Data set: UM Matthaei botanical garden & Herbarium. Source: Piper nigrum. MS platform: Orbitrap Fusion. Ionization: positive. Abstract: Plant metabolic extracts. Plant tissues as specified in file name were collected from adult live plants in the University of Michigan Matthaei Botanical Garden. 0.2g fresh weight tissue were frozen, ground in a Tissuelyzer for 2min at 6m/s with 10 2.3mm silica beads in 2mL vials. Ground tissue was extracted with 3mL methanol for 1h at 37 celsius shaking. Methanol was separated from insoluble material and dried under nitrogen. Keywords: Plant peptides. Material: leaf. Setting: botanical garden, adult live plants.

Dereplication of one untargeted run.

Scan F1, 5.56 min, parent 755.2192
145.0285 49 "C9H5O2+"; 177.0546 999 "C10H9O3+"; 313.0704 598 "C17H13O6+"; 433.1106 49; 609.1624 109 "C31H29O13+"
Annotation?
Likely formula C37H38O17 ([M+H]+, ion C37H39O17+). Class: Flavonoids. Confidence 0.99.
Chance of each structure for C37H38O17 [M+H]+: COc1cc(C=CC(=O)OCC2OC(c3c(O)cc4oc(-c5ccc(O)cc5)cc(=O)c4c3O)C(OC3OC(C)C(O)C(O)C3O)C(O)C2O)ccc1O (in silico) 0.09; COc1cc(C=CC(=O)OCC2OC(c3c(O)cc(O)c4c(=O)cc(-c5ccc(O)cc5)oc34)C(OC3OC(C)C(O)C(O)C3O)C(O)C2O)ccc1O (in silico) 0.06; not listed 0.85

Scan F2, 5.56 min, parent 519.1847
137.0597 38 "C8H9O2+"; 433.1830 503 "C21H30NaO8+ loss of C3H2O3"; 457.1841 75 "C23H30NaO8+ loss of CH2O3"; 475.1943 683 "C23H32NaO9+ loss of CO2"; 519.1841 999 "precursor"
Best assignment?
Ion formula C24H32NaO11+; adduct and structure open. Confidence 0.96.

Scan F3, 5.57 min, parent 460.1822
69.0342 61 "C4H5O+"; 81.0342 48 "C5H5O+"; 85.0289 385 "C4H5O2+"; 87.0083 63 "C3H3O3+"; 97.0289 159 "C5H5O2+"; 99.0445 62 "C5H7O2+"; 105.0185 211 "C3H5O4+"; 108.0449 64; 109.0288 163 "C6H5O2+"; 126.0550 47;
127.0391 473 "C6H7O3+"; 145.0494 250 "C6H9O4+"; 159.0287 174 "C6H7O5+"; 163.0753 204 "C10H11O2+"; 167.0703 71 "C9H11O3+"; 195.1015 999 "C11H15O3+"; 231.0496 102 "C9H11O7+"
Best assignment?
Likely formula C20H26O11 ([M+NH4]+, ion C20H30NO11+). Confidence 0.98.
Chance of each structure for C20H26O11 [M+NH4]+: C=CCc1cc(OC)c(OC2OC(COC(=O)CC(=O)O)C(O)C(O)C2O)c(OC)c1 (in silico) 0.11; not listed 0.89

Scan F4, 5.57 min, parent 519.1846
109.1322 36; 137.0594 45 "C8H9O2+"; 196.1698 39; 217.1583 40 "C15H21O+"; 247.8978 39; 257.0680 36; 278.8006 35; 433.1823 564 "C21H30NaO8+ loss of C3H2O3"; 475.1938 698 "C23H32NaO9+ loss of CO2"; 519.1829 999 "precursor"
Which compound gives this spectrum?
Ion formula C24H32NaO11+; adduct and structure open. Confidence 0.96.

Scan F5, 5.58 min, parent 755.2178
57.9808 62; 88.0114 72; 120.0583 78; 177.0547 999 "C10H9O3+"; 180.2285 71; 205.0477 269; 313.0707 417 "C17H13O6+"; 609.1607 151 "C31H29O13+"
Which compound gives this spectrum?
Likely formula C37H38O17 ([M+H]+, ion C37H39O17+). Class: Flavonoids. Confidence 0.94.
Chance of each structure for C37H38O17 [M+H]+: COc1cc(C=CC(=O)OCC2OC(c3c(O)cc4oc(-c5ccc(O)cc5)cc(=O)c4c3O)C(OC3OC(C)C(O)C(O)C3O)C(O)C2O)ccc1O (in silico) 0.09; COc1cc(C=CC(=O)OCC2OC(c3c(O)cc(O)c4c(=O)cc(-c5ccc(O)cc5)oc34)C(OC3OC(C)C(O)C(O)C3O)C(O)C2O)ccc1O (in silico) 0.06; not listed 0.85

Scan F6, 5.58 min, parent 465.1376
216.0756 175 "C11H13NaO3+•"; 217.0833 231 "C11H14NaO3+"; 227.0519 50 "C8H12NaO6+"; 271.0425 60 "C9H12NaO8+"; 379.1354 98 "C17H24NaO8+ loss of C3H2O3"; 421.1466 577 "C19H26NaO9+ loss of CO2"; 465.1365 999 "precursor"
Identity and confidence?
Likely formula C20H26O11 ([M+Na]+, ion C20H26NaO11+). Confidence 0.97.
Chance of each structure for C20H26O11 [M+Na]+: CC=Cc1cc(OC)c(OC2OC(COC(=O)CC(=O)O)C(O)C(O)C2O)c(OC)c1 (in silico) 0.18; not listed 0.82

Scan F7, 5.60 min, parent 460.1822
69.0340 59 "C4H5O+"; 85.0289 354 "C4H5O2+"; 97.0287 110 "C5H5O2+"; 99.0445 79 "C5H7O2+"; 105.0184 190 "C3H5O4+"; 108.0447 67; 109.0286 186 "C6H5O2+"; 127.0390 493 "C6H7O3+"; 145.0496 254 "C6H9O4+"; 159.0286 134 "C6H7O5+";
163.0755 146 "C10H11O2+"; 167.0693 48; 187.0747 58 "C12H11O2+"; 195.1016 999 "C11H15O3+"; 231.0502 118 "C9H11O7+"; 247.0944 49; 248.0745 69; 328.6976 51
Annotation?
Likely formula C20H26O11 ([M+NH4]+, ion C20H30NO11+). Confidence 0.96.
Chance of each structure for C20H26O11 [M+NH4]+: C=CCc1cc(OC)c(OC2OC(COC(=O)CC(=O)O)C(O)C(O)C2O)c(OC)c1 (in silico) 0.11; not listed 0.89

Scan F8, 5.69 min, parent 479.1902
245.0633 70 "C8H14NaO7+"; 289.0529 978 "C9H14NaO9+"; 336.2891 78; 435.1991 124 "C21H32NaO8+ loss of CO2"; 479.1887 999 "precursor"
Best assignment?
Likely formula C22H32O10 ([M+Na]+, ion C22H32NaO10+). Confidence 0.98.
Chance of each structure for C22H32O10 [M+Na]+: CC1=CC(=O)CC(C)(C)C1C=CC(C)OC1OC(COC(=O)CC(=O)O)C(O)C(O)C1O (in silico) 0.16; CC(=O)C=CC1C(C)=CC(OC2OC(COC(=O)CC(=O)O)C(O)C(O)C2O)CC1(C)C (in silico) 0.03; not listed 0.81
